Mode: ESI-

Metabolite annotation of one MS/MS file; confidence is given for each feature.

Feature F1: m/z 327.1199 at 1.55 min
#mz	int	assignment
72.0092	621	C2H2NO2-
122.0613	135	C7H8NO-
148.0769	252	C9H10NO-
202.0788	194
239.1039	183	C11H15N2O4- loss of C3H4O3
265.0836	187	C12H13N2O5- loss of C2H6O2
265.1202	522	C13H17N2O4- loss of CH2O3
283.0942	148	C12H15N2O6- loss of C2H4O
309.1094	361	C14H17N2O6- loss of H2O
327.1210	999	C14H19N2O7- precursor
Assignment: Composition C14H19N2O7-; not identified further. Likely class: Carboxylic acids and derivatives. Estimated probability 0.98.

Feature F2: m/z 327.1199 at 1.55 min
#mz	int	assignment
72.0091	647	C2H2NO2-
122.0612	147	C7H8NO-
148.0768	288	C9H10NO-
202.0788	219
239.1036	200	C11H15N2O4- loss of C3H4O3
265.0837	221	C12H13N2O5- loss of C2H6O2
265.1205	539
283.0946	152	C12H15N2O6- loss of C2H4O
309.1094	371	C14H17N2O6- loss of H2O
327.1212	999	C14H19N2O7- precursor
Assignment: Composition C14H19N2O7-; not identified further. Likely class: Carboxylic acids and derivatives. Estimated probability 0.98.

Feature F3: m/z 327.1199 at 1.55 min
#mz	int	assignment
72.0091	535	C2H2NO2-
148.0767	253	C9H10NO-
202.0788	202
239.1037	171	C11H15N2O4- loss of C3H4O3
265.1200	465	C13H17N2O4- loss of CH2O3
309.1096	323	C14H17N2O6- loss of H2O
327.1208	999	C14H19N2O7- precursor
Assignment: Composition C14H19N2O7-; not identified further. Likely class: Carboxylic acids and derivatives. Estimated probability 0.98.

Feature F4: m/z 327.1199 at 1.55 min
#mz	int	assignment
72.0091	590	C2H2NO2-
148.0768	272	C9H10NO-
202.0788	264
265.1199	529	C13H17N2O4- loss of CH2O3
309.1094	350	C14H17N2O6- loss of H2O
327.1206	999	C14H19N2O7- precursor
Assignment: Composition C14H19N2O7-; not identified further. Likely class: Carboxylic acids and derivatives. Estimated probability 1.00.

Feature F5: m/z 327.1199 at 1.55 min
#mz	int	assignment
72.0091	541	C2H2NO2-
265.1204	489	C13H17N2O4- loss of CH2O3
309.1098	331	C14H17N2O6- loss of H2O
327.1214	999	C14H19N2O7- precursor
Assignment: Composition C14H19N2O7-; not identified further. Likely class: Carboxylic acids and derivatives. Estimated probability 1.00.

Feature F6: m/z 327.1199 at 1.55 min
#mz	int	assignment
72.0091	609	C2H2NO2-
148.0769	252	C9H10NO-
202.0788	258
265.1195	503	C13H17N2O4- loss of CH2O3
309.1094	339	C14H17N2O6- loss of H2O
327.1202	999	C14H19N2O7- precursor
Assignment: Composition C14H19N2O7-; not identified further. Likely class: Carboxylic acids and derivatives. Estimated probability 1.00.

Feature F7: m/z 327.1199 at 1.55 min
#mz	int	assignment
72.0092	662	C2H2NO2-
148.0771	284	C9H10NO-
265.1202	610	C13H17N2O4- loss of CH2O3
309.1099	374	C14H17N2O6- loss of H2O
327.1210	999	C14H19N2O7- precursor
Assignment: Composition C14H19N2O7-; not identified further. Likely class: Carboxylic acids and derivatives. Estimated probability 1.00.

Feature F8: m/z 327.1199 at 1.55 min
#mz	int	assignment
72.0091	600	C2H2NO2-
265.1195	497	C13H17N2O4- loss of CH2O3
309.1094	336	C14H17N2O6- loss of H2O
327.1204	999	C14H19N2O7- precursor
Assignment: Composition C14H19N2O7-; not identified further. Likely class: Carboxylic acids and derivatives. Estimated probability 1.00.

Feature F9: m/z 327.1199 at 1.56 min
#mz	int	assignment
59.0139	111	C2H3O2-
72.0092	999	C2H2NO2-
107.0378	103	C6H5NO-•
108.0456	180	C6H6NO-
122.0613	347	C7H8NO-
148.0769	373	C9H10NO-
202.0788	276
221.0931	70	C11H13N2O3-
239.1038	174	C11H15N2O4- loss of C3H4O3
265.0835	123	C12H13N2O5- loss of C2H6O2
265.1198	417	C13H17N2O4- loss of CH2O3
283.0942	71	C12H15N2O6- loss of C2H4O
309.1092	132	C14H17N2O6- loss of H2O
327.1215	151	C14H19N2O7- precursor
Assignment: Composition C14H19N2O7-; not identified further. Likely class: Carboxylic acids and derivatives. Estimated probability 0.98.

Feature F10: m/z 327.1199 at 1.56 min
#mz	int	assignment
59.0139	127	C2H3O2-
72.0091	999	C2H2NO2-
107.0376	119	C6H5NO-•
108.0455	190	C6H6NO-
122.0612	347	C7H8NO-
148.0767	382	C9H10NO-
202.0788	283
239.1040	193	C11H15N2O4- loss of C3H4O3
265.0830	109	C12H13N2O5- loss of C2H6O2
265.1195	425	C13H17N2O4- loss of CH2O3
309.1091	148	C14H17N2O6- loss of H2O
327.1209	165	C14H19N2O7- precursor
Assignment: Composition C14H19N2O7-; not identified further. Likely class: Carboxylic acids and derivatives. Estimated probability 0.98.

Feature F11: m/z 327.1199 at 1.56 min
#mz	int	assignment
72.0091	999	C2H2NO2-
108.0455	233	C6H6NO-
122.0612	367	C7H8NO-
148.0768	378	C9H10NO-
202.0788	261
265.1194	401	C13H17N2O4- loss of CH2O3
Assignment: Composition C14H19N2O7-; not identified further. Likely class: Carboxylic acids and derivatives. Estimated probability 0.98.

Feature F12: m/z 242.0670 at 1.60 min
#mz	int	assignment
61.9884	320
86.0247	243	C3H4NO2-
198.0408	799	C8H8NO5- loss of C2H4O
242.0663	999	C10H12NO6- precursor
Assignment: Composition C10H12NO6-; not identified further. Likely class: Carboxylic acids and derivatives. Estimated probability 1.00.
